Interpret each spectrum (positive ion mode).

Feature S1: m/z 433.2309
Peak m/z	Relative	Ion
201.123	0.167	C9H17N2O3+
157.134	0.198	C8H17N2O+
129.102	0.153
101.071	0.139	C4H9N2O+
86.097	1.000	C5H12N+
84.081	0.220	C5H10N+
84.045	0.165	C4H6NO+
74.060	0.161	C3H8NO+
72.081	0.416	C4H10N+
70.065	0.297	C4H8N+
What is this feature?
C18H33N4O8+; most likely C18H32N4O8 as [M+H]+. No structure assigned. Estimated probability 0.94. RT 50 s.

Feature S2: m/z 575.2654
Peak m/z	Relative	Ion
346.171	0.163
241.082	0.147	C10H13N2O5+
129.102	0.124
110.072	0.115	C5H8N3+
102.055	0.134	C4H8NO2+
86.097	1.000	C5H12N+
84.081	0.109	C5H10N+
84.044	0.170	C4H6NO+
72.081	0.229	C4H10N+
70.065	0.178	C4H8N+
What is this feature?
C23H39N6O11+; most likely C23H38N6O11 as [M+H]+. No structure assigned. Class: Polypeptides. Estimated probability 0.93. RT 57 s.

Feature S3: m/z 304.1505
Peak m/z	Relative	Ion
247.129	0.062	C10H19N2O5+ (C2H3NO lost)
173.056	0.300	C6H9N2O4+
145.061	0.274	C5H9N2O3+
132.102	0.735	C6H14NO2+
127.050	0.794	C5H7N2O2+
101.071	0.181	C4H9N2O+
88.039	0.094	C3H6NO2+
86.097	1.000	C5H12N+
84.081	0.135	C5H10N+
72.081	0.069	C4H10N+
What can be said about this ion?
C12H22N3O6+; most likely C12H21N3O6 as [M+H]+. No structure assigned. Estimated probability 0.98. RT 44 s.
Chance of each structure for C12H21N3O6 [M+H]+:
- Gly-Asp-Leu, CC(C)CC(NC(=O)C(CC(=O)O)NC(=O)CN)C(=O)O (0.11)
- Gly-Asp-Ile, CCC(C)C(NC(=O)C(CC(=O)O)NC(=O)CN)C(=O)O (0.11)
- not listed (0.78)

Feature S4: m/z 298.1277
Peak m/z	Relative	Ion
281.121	0.172
280.118	1.000	C14H18NO5+ (H2O lost)
262.107	0.417	C14H16NO4+ (2 H2O lost)
252.123	0.126	C13H18NO4+ (CH2O2 lost)
235.116	0.137
234.113	0.839	C13H16NO3+ (CH2O2 + H2O lost)
132.081	0.187	C9H10N+
131.058	0.177
120.081	0.414
84.081	0.144	C5H10N+
Which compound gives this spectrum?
C14H20NO6+; most likely C14H19NO6 as [M+H]+. No structure assigned. Class: Carboxylic acids and derivatives. Estimated probability 0.96. RT 44 s.
Chance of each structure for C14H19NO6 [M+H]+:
- O=C(O)C(Cc1ccccc1)NCC1(O)OCC(O)C1O (0.24)
- O=C(O)C(Cc1ccccc1)NCC(=O)C(O)C(O)CO (0.19)
- not listed (0.57)

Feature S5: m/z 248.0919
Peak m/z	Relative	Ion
203.090	0.154
202.086	1.000	C12H12NO2+ (CH2O2 lost)
165.055	0.175	C9H9O3+ (C4H5NO lost)
147.044	0.093	C9H7O2+
123.044	0.202	C7H7O2+
120.081	0.074
119.049	0.103	C8H7O+
86.097	0.223
84.081	0.156	C5H10N+
72.081	0.079
What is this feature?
C13H14NO4+; most likely C13H13NO4 as [M+H]+. No structure assigned. Estimated probability 0.85. RT 88 s.
Chance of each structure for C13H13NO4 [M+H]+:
- 2-(but-2-ynoylamino)-3-(4-hydroxyphenyl)propanoic acid, CC#CC(=O)NC(Cc1ccc(O)cc1)C(=O)O (0.40)
- not listed (0.60)

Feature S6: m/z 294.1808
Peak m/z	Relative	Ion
294.182	0.186	C15H24N3O3+ (precursor)
276.144	0.192
147.113	0.122	C6H15N2O2+
129.102	0.363
120.081	0.206
86.097	0.277	C5H12N+
84.081	1.000	C5H10N+
84.045	0.116	C4H6NO+
72.081	0.180	C4H10N+
70.065	0.134	C4H8N+
Identity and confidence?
C15H24N3O3+; most likely C15H23N3O3 as [M+H]+. No structure assigned. Class: Carboxylic acids and derivatives. Estimated probability 0.96. RT 31 s.
Chance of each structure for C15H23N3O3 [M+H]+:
- Lysylphenylalanine, NCCCCC(N)C(=O)NC(Cc1ccccc1)C(=O)O (0.47)
- phenylalanyllysine, NCCCCC(NC(=O)C(N)Cc1ccccc1)C(=O)O (0.11)
- not listed (0.42)

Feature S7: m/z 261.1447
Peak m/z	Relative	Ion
261.146	0.139	C11H21N2O5+ (precursor)
245.092	0.132
244.118	0.135	C11H18NO5+ (NH3 lost)
198.113	0.133	C10H16NO3+ (CH5NO2 lost)
159.092	0.092
144.081	0.076
132.102	0.702	C6H14NO2+
130.050	0.145	C5H8NO3+
86.097	1.000	C5H12N+
84.045	0.326	C4H6NO+
Which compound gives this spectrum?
Putatively gamma-Glutamylleucine (C11H20N2O5, [M+H]+): CC(C)CC(N=C(O)CCC(N)C(=O)O)C(=O)O Isomers are not excluded. (Carboxylic acids and derivatives). RT 73 s.

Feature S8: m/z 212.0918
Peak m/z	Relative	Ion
212.091	0.239	C10H14NO4+ (precursor)
166.086	0.362	C9H12NO2+ (CH2O2 lost)
129.102	0.559
120.081	1.000
110.024	0.341	C5H4NO2+
86.097	0.620
84.081	0.772	C5H10N+
84.045	0.228	C4H6NO+
72.081	0.308	C4H10N+
69.070	0.289	C5H9+
Which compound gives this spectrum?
Composition C10H14NO4+; not identified further. Estimated probability 0.99. RT 36 s.

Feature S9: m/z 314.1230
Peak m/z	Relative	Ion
297.116	0.184
296.113	1.000	C14H18NO6+ (H2O lost)
278.102	0.553	C14H16NO5+ (2 H2O lost)
250.107	0.879	C13H16NO4+ (CH2O2 + H2O lost)
165.055	0.394	C9H9O3+
148.076	0.200	C9H10NO+
136.076	0.316	C8H10NO+
131.058	0.173
123.044	0.191	C7H7O2+
114.055	0.206	C5H8NO2+
Identity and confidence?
C14H20NO7+; most likely C14H19NO7 as [M+H]+. No structure assigned. Class: Carboxylic acids and derivatives. Estimated probability 1.00. RT 23 s.
Chance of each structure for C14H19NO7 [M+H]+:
- O=C(O)C(Cc1ccc(O)cc1)NCC1(O)OCC(O)C1O (in silico) (0.13)
- O=C(O)C(Cc1ccc(O)cc1)NCC(=O)C(O)C(O)CO (in silico) (0.06)
- not listed (0.81)

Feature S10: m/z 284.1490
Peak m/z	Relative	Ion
284.150	0.077	C14H22NO5+ (precursor)
267.142	0.182
266.139	1.000	C14H20NO4+ (H2O lost)
248.128	0.091	C14H18NO3+ (2 H2O lost)
134.096	0.275	C9H12N+
105.070	0.358	C8H9+
86.097	0.059
84.081	0.065
72.081	0.041
70.066	0.032
Identity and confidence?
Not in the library, but it fragments like a known compound (OCC(O)C(O)C(O)C(CO)NCCc1ccccc1) offset by -2.0157 = -H2. So [M+H]+ of C14H21NO5. The formula is firmer than the structure. RT 42 s.

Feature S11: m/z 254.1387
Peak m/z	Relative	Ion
254.138	0.111	C13H20NO4+ (precursor)
237.132	0.160
236.128	1.000	C13H18NO3+ (H2O lost)
218.118	0.041	C13H16NO2+ (2 H2O lost)
166.086	0.137
134.096	0.083	C9H12N+
120.081	0.113
106.073	0.043
105.070	0.504	C8H9+
60.045	0.094
What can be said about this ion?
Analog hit: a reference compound | OCC(O)C(O)C(O)CNCCc1ccccc1 | [M+H]+ | delta -2.0157 | -H2. Ion C13H20NO4+, neutral C13H19NO4. Probably two fewer hydrogens (one more ring or double bond); the site is not known. The formula is firmer than the structure. RT 57 s.

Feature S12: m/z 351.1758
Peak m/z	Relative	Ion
333.165	0.186	C14H25N2O7+ (H2O lost)
315.155	0.431	C14H23N2O6+ (2 H2O lost)
297.144	0.769	C14H21N2O5+ (3 H2O lost)
267.134	1.000	C13H19N2O4+ (CH8O4 lost)
189.123	0.182	C8H17N2O3+
179.034	0.209	C9H7O4+
150.092	0.376	C9H12NO+
86.097	0.236	C5H12N+
84.081	0.338	C5H10N+
72.081	0.419	C4H10N+
What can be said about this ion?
C14H27N2O8+; most likely C14H26N2O8 as [M+H]+. No structure assigned. Estimated probability 0.91. RT 23 s.

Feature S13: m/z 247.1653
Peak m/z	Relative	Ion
201.102	0.060
188.070	0.069
134.081	0.518	C5H12NO3+
120.081	0.126
116.071	0.128	C5H10NO2+
86.097	1.000	C5H12N+
84.081	0.117	C5H10N+
74.060	0.066	C3H8NO+
72.081	0.058	C4H10N+
70.066	0.093	C4H8N+
Identity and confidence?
C11H23N2O4+; most likely C11H22N2O4 as [M+H]+. No structure assigned. Class: Carboxylic acids and derivatives. Estimated probability 0.98. RT 63 s.

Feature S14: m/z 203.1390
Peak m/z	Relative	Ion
186.113	0.096	C9H16NO3+ (NH3 lost)
157.134	0.069	C8H17N2O+ (CH2O2 lost)
147.113	0.072	C6H15N2O2+ (C3H4O lost)
132.102	0.421	C6H14NO2+ (C3H5NO lost)
130.086	0.068	C6H12NO2+ (C3H7NO lost)
120.081	0.262
100.039	0.075	C4H6NO2+
86.097	1.000	C5H12N+
84.081	0.088	C5H10N+
69.070	0.066	C5H9+
Which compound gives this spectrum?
C9H19N2O3+; most likely C9H18N2O3 as [M+H]+. No structure assigned. Class: Carboxylic acids and derivatives. Estimated probability 0.96. RT 46 s.
Chance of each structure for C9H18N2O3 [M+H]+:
- Ala-Ile, CCC(C)C(NC(=O)C(C)N)C(=O)O (0.13)
- Ala-Leu, CC(C)CC(NC(=O)C(C)N)C(=O)O (0.04)
- not listed (0.83)

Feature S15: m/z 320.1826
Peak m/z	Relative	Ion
267.134	0.523	C13H19N2O4+ (2 H2O + NH3 lost)
221.129	0.232	C12H17N2O2+ (CH9NO4 lost)
189.087	0.849	C7H13N2O4+
161.092	0.857	C6H13N2O3+
143.082	0.746	C6H11N2O2+
132.102	0.326	C6H14NO2+
116.071	1.000	C5H10NO2+
98.060	0.285	C5H8NO+
86.097	0.601	C5H12N+
74.060	0.237	C3H8NO+
Which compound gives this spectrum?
C13H26N3O6+; most likely C13H25N3O6 as [M+H]+. No structure assigned. Class: Carboxylic acids and derivatives. Estimated probability 0.96. RT 49 s.
Chance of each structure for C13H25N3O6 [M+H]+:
- Ser-Thr-Ile, CCC(C)C(NC(=O)C(NC(=O)C(N)CO)C(C)O)C(=O)O (0.10)
- Ser-Thr-Leu, CC(C)CC(NC(=O)C(NC(=O)C(N)CO)C(C)O)C(=O)O (0.10)
- not listed (0.80)

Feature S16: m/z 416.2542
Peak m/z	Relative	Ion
246.145	0.131	C10H20N3O4+
185.165	0.138	C10H21N2O+
171.113	0.193	C8H15N2O2+
143.118	0.101	C7H15N2O+
133.061	0.188	C4H9N2O3+
129.102	0.131
86.097	1.000	C5H12N+
84.081	0.180	C5H10N+
72.081	0.381	C4H10N+
70.066	0.205	C4H8N+
Best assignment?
C18H34N5O6+; most likely C18H33N5O6 as [M+H]+. No structure assigned. Class: Polypeptides. Estimated probability 0.98. RT 67 s.

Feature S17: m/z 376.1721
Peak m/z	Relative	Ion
245.077	0.517	C9H13N2O6+
217.082	0.898	C8H13N2O5+
181.061	0.449	C8H9N2O3+
132.102	0.500	C6H14NO2+
102.055	0.310	C4H8NO2+
88.039	0.242	C3H6NO2+
86.097	1.000	C5H12N+
84.081	0.301	C5H10N+
84.045	0.342	C4H6NO+
72.081	0.236	C4H10N+
What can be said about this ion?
C15H26N3O8+; most likely C15H25N3O8 as [M+H]+. No structure assigned. Class: Polypeptides. Estimated probability 0.96. RT 69 s.
Chance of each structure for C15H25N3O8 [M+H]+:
- Glu-Asp-Ile, CCC(C)C(NC(=O)C(CC(=O)O)NC(=O)C(N)CCC(=O)O)C(=O)O (0.06)
- Glu-Asp-Leu, CC(C)CC(NC(=O)C(CC(=O)O)NC(=O)C(N)CCC(=O)O)C(=O)O (0.04)
- not listed (0.90)

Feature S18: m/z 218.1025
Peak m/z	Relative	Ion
148.061	0.624	C5H10NO4+ (C4H6O lost)
132.102	0.069	C6H14NO2+ (C3H2O3 lost)
131.054	0.052
130.050	1.000	C5H8NO3+ (C4H8O2 lost)
102.055	0.259	C4H8NO2+
86.097	0.055	C5H12N+
84.045	0.362	C4H6NO+
72.081	0.053	C4H10N+
71.050	0.132	C4H7O+
60.045	0.069	C2H6NO+
What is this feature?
C9H16NO5+; most likely C9H15NO5 as [M+H]+. No structure assigned. Class: Carboxylic acids and derivatives. Estimated probability 0.98. RT 48 s.
Chance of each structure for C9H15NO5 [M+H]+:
- 2-(butanoylamino)pentanedioic acid, CCCC(=O)NC(CCC(=O)O)C(=O)O (0.43)
- not listed (0.57)

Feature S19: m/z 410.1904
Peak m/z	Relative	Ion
201.123	0.710	C9H17N2O3+
183.113	0.735	C9H15N2O2+
182.081	0.796	C9H12NO3+
165.055	0.439	C9H9O3+
136.076	0.991	C8H10NO+
120.081	0.521
112.051	0.388	C4H6N3O+
86.097	0.786	C5H12N+
72.081	1.000	C4H10N+
70.065	0.282	C4H8N+
Identity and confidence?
Composition C19H28N3O7+; not identified further. Class: Polypeptides. Estimated probability 1.00. RT 76 s.

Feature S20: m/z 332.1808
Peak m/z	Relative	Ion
201.087	0.170	C8H13N2O4+
199.181	0.118	C11H23N2O+
187.108	0.430	C8H15N2O3+
173.092	0.268	C7H13N2O3+
155.082	0.201	C7H11N2O2+
149.060	0.189	C9H9O2+
132.102	0.265	C6H14NO2+
102.055	0.155	C4H8NO2+
86.097	1.000	C5H12N+
72.081	0.287	C4H10N+
What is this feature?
C14H26N3O6+; most likely C14H25N3O6 as [M+H]+. No structure assigned. Estimated probability 0.91. RT 66 s.

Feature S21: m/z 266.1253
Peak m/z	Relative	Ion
266.124	0.077	C11H16N5O3+ (precursor)
151.082	0.064
150.078	1.000	C6H8N5+
129.102	0.064
122.071	0.078	C6H8N3+
120.081	0.209
120.045	0.671	C7H6NO+
117.055	0.088	C5H9O3+
86.097	0.162	C5H12N+
84.081	0.097	C5H10N+
Identity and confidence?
C11H16N5O3+; most likely C11H15N5O3 as [M+H]+. No structure assigned. Class: Purine nucleosides. Estimated probability 0.96. RT 34 s.

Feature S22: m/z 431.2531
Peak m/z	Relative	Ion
219.098	0.165	C8H15N2O5+
213.160	0.154	C11H21N2O2+
201.087	0.208	C8H13N2O4+
185.165	0.302	C10H21N2O+
148.061	0.124	C5H10NO4+
129.102	0.208
86.097	1.000	C5H12N+
84.081	0.185	C5H10N+
72.081	0.578	C4H10N+
70.065	0.149	C4H8N+
Which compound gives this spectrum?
C19H35N4O7+; most likely C19H34N4O7 as [M+H]+. No structure assigned. Class: Polypeptides. Estimated probability 0.97. RT 74 s.

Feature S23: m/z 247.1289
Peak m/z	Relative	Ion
247.129	0.122	C10H19N2O5+ (precursor)
212.092	0.242	C10H14NO4+ (H2O + NH3 lost)
201.123	0.432	C9H17N2O3+ (CH2O2 lost)
187.108	0.186	C8H15N2O3+ (C2H4O2 lost)
183.113	0.104	C9H15N2O2+ (CH2O2 + H2O lost)
166.086	0.255	C9H12NO2+ (CH7NO3 lost)
141.102	0.248	C7H13N2O+
132.102	0.782	C6H14NO2+
88.039	0.433	C3H6NO2+
86.097	1.000	C5H12N+
Which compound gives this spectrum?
aspartylleucine, C10H18N2O5, [M+H]+, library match (level 2). SMILES CC(C)CC(NC(=O)C(N)CC(=O)O)C(=O)O Isomers are not excluded. Belongs to Organic acids and derivatives > Carboxylic acids and derivatives. RT 43 s.

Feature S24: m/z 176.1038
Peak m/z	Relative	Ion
159.077	1.000	C6H11N2O3+ (NH3 lost)
130.086	0.113
116.071	0.375	C5H10NO2+ (CH4N2O lost)
115.087	0.225	C5H11N2O+ (CH3NO2 lost)
114.055	0.110	C5H8NO2+ (CH6N2O lost)
113.071	0.576	C5H9N2O+ (CH5NO2 lost)
112.076	0.101
72.081	0.340
70.065	0.813	C4H8N+
60.056	0.210
What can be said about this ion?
Level 3: C6H13N3O3 | [M+H]+ | Citrulline or isomer | NC(=O)NCCCC(N)C(=O)O. Class: Organic acids and derivatives > Carboxylic acids and derivatives. RT 20 s.

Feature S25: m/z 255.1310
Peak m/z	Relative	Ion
255.132	1.000	C10H20N2NaO4+ (precursor)
211.106	0.219	C8H16N2NaO3+ (C2H4O lost)
142.048	0.374	C4H9NNaO3+
129.102	0.161
120.081	0.152
105.070	0.132	C8H9+
86.097	0.293	C5H12N+
84.081	0.377	C5H10N+
72.081	0.141	C4H10N+
70.065	0.147	C4H8N+
Best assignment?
C10H20N2NaO4+; most likely C10H20N2O4 as [M+Na]+. No structure assigned. Class: Carboxylic acids and derivatives. Estimated probability 0.90. RT 39 s.

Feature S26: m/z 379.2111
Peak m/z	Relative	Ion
343.187	0.431	C16H27N2O6+ (2 H2O lost)
296.168	0.189
295.165	1.000	C15H23N2O4+ (CH8O4 lost)
217.155	0.189	C10H21N2O3+
216.123	0.245	C10H18NO4+
182.118	0.185	C10H16NO2+
150.092	0.328	C9H12NO+
86.097	0.202	C5H12N+
84.081	0.255	C5H10N+
72.081	0.544	C4H10N+
Annotation?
C16H31N2O8+; most likely C16H30N2O8 as [M+H]+. No structure assigned. Class: Carboxylic acids and derivatives. Estimated probability 0.96. RT 30 s.
Chance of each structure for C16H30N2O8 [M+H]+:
- CC(C)C(NC(=O)C(NCC(=O)C(O)C(O)C(O)CO)C(C)C)C(=O)O (in silico) (0.12)
- CC(C)C(NC(=O)C(NCC1(O)OC(CO)C(O)C1O)C(C)C)C(=O)O (in silico) (0.04)
- not listed (0.84)

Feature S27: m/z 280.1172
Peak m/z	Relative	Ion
280.117	0.331	C14H18NO5+ (precursor)
262.108	0.380	C14H16NO4+ (H2O lost)
234.113	0.641	C13H16NO3+ (CH2O2 lost)
131.058	0.171
129.102	0.197
120.081	1.000
86.097	0.471	C5H12N+
84.081	0.345	C5H10N+
72.081	0.975	C4H10N+
70.065	0.900	C4H8N+
Identity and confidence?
Composition C14H18NO5+; not identified further. Class: Carboxylic acids and derivatives. Estimated probability 0.99. RT 35 s.

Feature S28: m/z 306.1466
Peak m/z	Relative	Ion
202.098	0.212	C11H12N3O+
157.097	0.204	C7H13N2O2+
150.058	0.502	C5H12NO2S+
133.032	0.129	C5H9O2S+
129.102	1.000
104.053	0.180	C4H10NS+
86.097	0.201	C5H12N+
84.081	0.109	C5H10N+
72.081	0.511	C4H10N+
70.066	0.097	C4H8N+
Identity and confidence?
C12H24N3O4S+; most likely C12H23N3O4S as [M+H]+. No structure assigned. Class: Carboxylic acids and derivatives. Estimated probability 0.97. RT 64 s.
Chance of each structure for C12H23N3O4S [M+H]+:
- Val-Gly-Met, CSCCC(NC(=O)CNC(=O)C(N)C(C)C)C(=O)O (0.23)
- Gly-Val-Met, CSCCC(NC(=O)C(NC(=O)CN)C(C)C)C(=O)O (0.10)
- not listed (0.67)

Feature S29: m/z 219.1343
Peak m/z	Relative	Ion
219.134	0.193	C9H19N2O4+ (precursor)
202.108	0.345	C9H16NO4+ (NH3 lost)
184.097	0.240	C9H14NO3+ (H2O + NH3 lost)
173.129	0.484	C8H17N2O2+ (CH2O2 lost)
132.102	0.855	C6H14NO2+ (C3H5NO2 lost)
124.076	0.101
116.034	0.149
90.055	0.959	C3H8NO2+
86.097	0.590	C5H12N+
60.045	1.000	C2H6NO+
Which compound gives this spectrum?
Formula C9H18N2O4, ion [M+H]+. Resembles Serylleucine (CC(C)CC(NC(=O)C(N)CO)C(=O)O) but not peak for peak; possibly an isomer. (Carboxylic acids and derivatives). RT 37 s.

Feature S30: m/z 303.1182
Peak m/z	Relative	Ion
303.118	0.492	C12H19N2O7+ (precursor)
258.117	0.147
257.113	1.000	C11H17N2O5+ (CH2O2 lost)
239.103	0.141	C11H15N2O4+ (CH2O2 + H2O lost)
221.092	0.134	C11H13N2O3+ (CH6O4 lost)
194.081	0.287	C10H12NO3+
176.071	0.162	C10H10NO2+
143.118	0.208	C7H15N2O+
84.081	0.398	C5H10N+
72.081	0.302	C4H10N+
What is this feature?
C12H19N2O7+; most likely C12H18N2O7 as [M+H]+. No structure assigned. Class: Carboxylic acids and derivatives. Estimated probability 0.85. RT 21 s.

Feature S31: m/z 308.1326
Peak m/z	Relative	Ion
308.133	0.394	C12H22NO8+ (precursor)
290.123	0.521	C12H20NO7+ (H2O lost)
272.113	1.000	C12H18NO6+ (2 H2O lost)
262.129	0.498	C11H20NO6+ (CH2O2 lost)
244.118	0.792	C11H18NO5+ (CH2O2 + H2O lost)
210.113	0.440	C11H16NO3+ (CH6O5 lost)
164.107	0.367	C10H14NO+
138.055	0.384	C7H8NO2+
86.097	0.630	C5H12N+
84.081	0.445	C5H10N+
What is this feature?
C12H22NO8+; most likely C12H21NO8 as [M+H]+. No structure assigned. Class: Carboxylic acids and derivatives. Estimated probability 0.97. RT 25 s.
Chance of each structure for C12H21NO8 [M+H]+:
- CC(C)CC(NC(=O)C1OC(O)C(O)C(O)C1O)C(=O)O (in silico) (0.14)
- CCC(C)C(NC(=O)C1OC(O)C(O)C(O)C1O)C(=O)O (in silico) (0.03)
- not listed (0.83)

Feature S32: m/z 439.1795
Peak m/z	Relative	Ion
239.103	0.335	C11H15N2O4+
201.087	0.422	C8H13N2O4+
182.081	1.000	C9H12NO3+
173.092	0.495	C7H13N2O3+
165.055	0.379	C9H9O3+
136.076	0.790	C8H10NO+
102.055	0.518	C4H8NO2+
86.097	0.235	C5H12N+
84.081	0.288	C5H10N+
84.045	0.526	C4H6NO+
Annotation?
C19H27N4O8+; most likely C19H26N4O8 as [M+H]+. No structure assigned. Estimated probability 1.00. RT 40 s.

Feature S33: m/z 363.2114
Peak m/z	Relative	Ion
345.204	0.155	C16H29N2O6+ (H2O lost)
310.183	0.204
309.180	1.000	C16H25N2O4+ (3 H2O lost)
200.128	0.476	C10H18NO3+
186.124	0.354
166.123	0.182	C10H16NO+
164.107	0.369	C10H14NO+
86.097	0.719	C5H12N+
74.060	0.188	C3H8NO+
72.081	0.457	C4H10N+
Best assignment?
C16H31N2O7+; most likely C16H30N2O7 as [M+H]+. No structure assigned. Estimated probability 0.95. RT 63 s.

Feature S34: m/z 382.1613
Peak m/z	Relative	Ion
297.144	0.496	C14H21N2O5+ (C3H3NO2 lost)
201.087	0.619	C8H13N2O4+
182.081	0.589	C9H12NO3+
173.092	0.987	C7H13N2O3+
155.082	0.376	C7H11N2O2+
136.076	1.000	C8H10NO+
102.055	0.634	C4H8NO2+
86.097	0.437	C5H12N+
84.081	0.381	C5H10N+
72.081	0.494	C4H10N+
Annotation?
C17H24N3O7+; most likely C17H23N3O7 as [M+H]+. No structure assigned. Estimated probability 0.95. RT 42 s.
Chance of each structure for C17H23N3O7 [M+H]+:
- Glu-Ala-Tyr, CC(NC(=O)C(N)CCC(=O)O)C(=O)NC(Cc1ccc(O)cc1)C(=O)O (0.49)
- Ala-Glu-Tyr, CC(N)C(=O)NC(CCC(=O)O)C(=O)NC(Cc1ccc(O)cc1)C(=O)O (0.09)
- not listed (0.42)

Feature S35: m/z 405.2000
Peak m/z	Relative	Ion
219.134	0.248	C9H19N2O4+
203.066	0.223	C7H11N2O5+
193.097	0.326	C10H13N2O2+
159.077	0.211	C6H11N2O3+
132.102	0.366	C6H14NO2+
86.097	1.000	C5H12N+
84.081	0.353	C5H10N+
74.060	0.259	C3H8NO+
72.081	0.442	C4H10N+
70.065	0.218	C4H8N+
What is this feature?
C16H29N4O8+; most likely C16H28N4O8 as [M+H]+. No structure assigned. Class: Polypeptides. Estimated probability 0.94. RT 73 s.

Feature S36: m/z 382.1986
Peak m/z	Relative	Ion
201.123	0.507	C9H17N2O3+
182.081	0.302	C9H12NO3+
173.129	0.608	C8H17N2O2+
166.086	0.410	C9H12NO2+
128.107	0.323	C7H14NO+
120.081	0.502
110.071	0.463	C5H8N3+
86.097	0.368	C5H12N+
74.060	0.293	C3H8NO+
72.081	1.000	C4H10N+
Annotation?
C18H28N3O6+; most likely C18H27N3O6 as [M+H]+. No structure assigned. Class: Polypeptides. Estimated probability 0.97. RT 88 s.
Chance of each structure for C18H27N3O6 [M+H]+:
- Val-Thr-Tyr, CC(C)C(N)C(=O)NC(C(=O)NC(Cc1ccc(O)cc1)C(=O)O)C(C)O (0.52)
- Thr-Val-Tyr, CC(C)C(NC(=O)C(N)C(C)O)C(=O)NC(Cc1ccc(O)cc1)C(=O)O (0.03)
- not listed (0.45)

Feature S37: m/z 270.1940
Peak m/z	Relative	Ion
270.192	1.000	C12H24N5O2+ (precursor)
253.166	0.132	C12H21N4O2+ (NH3 lost)
212.148	0.108
211.144	0.779	C11H19N2O2+ (CH5N3 lost)
183.149	0.196	C10H19N2O+ (C2H5N3O lost)
170.045	0.198
148.112	0.146	C10H14N+
86.097	0.234	C5H12N+
84.081	0.201	C5H10N+
70.065	0.190	C4H8N+
Which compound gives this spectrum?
C12H24N5O2+; most likely C12H23N5O2 as [M+H]+. No structure assigned. Class: Carboxylic acids and derivatives. Estimated probability 0.93. RT 49 s.
Chance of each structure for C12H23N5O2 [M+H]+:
- cyclo(L-Leu-Arg), CC(C)CC1NC(=O)C(CCCNC(=N)N)NC1=O (0.19)
- CCC(C)C1NC(=O)C(CCCNC(=N)N)NC1=O (in silico) (0.07)
- not listed (0.74)

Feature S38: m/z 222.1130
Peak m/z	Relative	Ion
222.112	0.169	C12H16NO3+ (precursor)
178.123	0.071	C11H16NO+ (CO2 lost)
177.102	0.234
166.087	0.696	C9H12NO2+ (piece *NC(Cc1ccccc1)C(=O)O)
146.064	0.214
120.081	1.000
119.049	0.078	C8H7O+
86.097	0.107	C5H12N+
84.081	0.066	C5H10N+
58.066	0.067	C3H8N+
Best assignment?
[M+H]+ of C12H15NO3; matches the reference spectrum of CCC(=O)NC(Cc1ccccc1)C(=O)O. RT 55 s.

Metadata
Sample origin: Mus musculus
Mass spectrometer: QExactive
Study design: Male DBA/2J mice were treated chronically with paroxetine, an SSRI antidepressant, or vehicle for two weeks. Fecal pellets were collected after 1 and 2 weeks to test how the drug changes the fecal metabolome, especially bile acids.
Sample metadata: strain: DBA/2J; material: feces; time: 2 weeks
Project: Mouse Paroxetine administration
Tags: fecal metabolome, paroxetine, mouse
MassIVE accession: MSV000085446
